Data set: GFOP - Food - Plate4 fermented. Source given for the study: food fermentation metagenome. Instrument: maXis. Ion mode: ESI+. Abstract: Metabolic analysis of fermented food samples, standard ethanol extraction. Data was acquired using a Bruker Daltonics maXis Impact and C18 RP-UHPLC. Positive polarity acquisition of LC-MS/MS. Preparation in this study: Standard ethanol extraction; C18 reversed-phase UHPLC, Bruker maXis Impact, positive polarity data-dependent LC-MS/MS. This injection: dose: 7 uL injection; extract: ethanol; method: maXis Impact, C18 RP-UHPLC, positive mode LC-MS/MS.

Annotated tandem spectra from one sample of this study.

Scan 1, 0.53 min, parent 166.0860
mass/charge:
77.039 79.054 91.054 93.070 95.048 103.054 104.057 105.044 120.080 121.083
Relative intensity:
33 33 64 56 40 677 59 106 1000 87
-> Phenylalanine, C9H11NO2, [M+H]+, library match (level 2). SMILES NC(Cc1ccccc1)C(=O)O. Class: Organic acids and derivatives > Carboxylic acids and derivatives.
Annotated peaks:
120.080: C8H10N+ phenylalanine immonium
103.054: C8H7+ loss of CH5NO2
95.048: C6H7O+ loss of C3H5NO
93.070: C7H9+ loss of C2H3NO2
91.054: C7H7+ benzyl/tropylium
79.054: C6H7+ loss of C3H5NO2

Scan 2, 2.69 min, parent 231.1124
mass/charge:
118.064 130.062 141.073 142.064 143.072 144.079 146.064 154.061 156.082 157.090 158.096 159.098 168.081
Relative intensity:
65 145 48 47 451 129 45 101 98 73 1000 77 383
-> [M+H]+ of Tetrahydroharman-3-carboxylic acid (C13H14N2O2); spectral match. CC1NC(C(=O)O)Cc2c1[nH]c1ccccc21. Belongs to Alkaloids and derivatives / Harmala alkaloids.
Annotated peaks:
168.081: C12H10N+ loss of CH5NO2
158.096: C11H12N+ loss of C2H3NO2
143.072: C10H9N+•
142.064: C10H8N+ loss of C3H7NO2
118.064: C8H8N+

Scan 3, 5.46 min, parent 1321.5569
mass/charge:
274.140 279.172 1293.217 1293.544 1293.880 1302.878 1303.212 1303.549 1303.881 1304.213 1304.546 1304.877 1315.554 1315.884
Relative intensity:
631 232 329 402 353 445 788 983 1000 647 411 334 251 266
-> No confident match or formula.

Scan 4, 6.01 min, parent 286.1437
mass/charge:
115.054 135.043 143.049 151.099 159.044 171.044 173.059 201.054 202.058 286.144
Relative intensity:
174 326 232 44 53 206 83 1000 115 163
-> Level 2: Piperine | C17H19NO3 | [M+H]+ | O=C(C=CC=Cc1ccc2c(c1)OCO2)N1CCCCC1. Compound class: Alkaloids and derivatives.
Annotated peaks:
286.144: C17H20NO3+ (precursor)
201.054: C12H9O3+ loss of C5H11N
173.059: C11H9O2+
171.044: C11H7O2+
159.044: C10H7O2+
143.049: C10H7O+
135.043: C8H7O2+
115.054: C9H7+

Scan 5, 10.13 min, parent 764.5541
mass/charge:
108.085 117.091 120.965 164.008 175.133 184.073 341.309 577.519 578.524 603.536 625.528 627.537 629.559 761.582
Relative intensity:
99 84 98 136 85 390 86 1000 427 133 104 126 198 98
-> Unassigned.
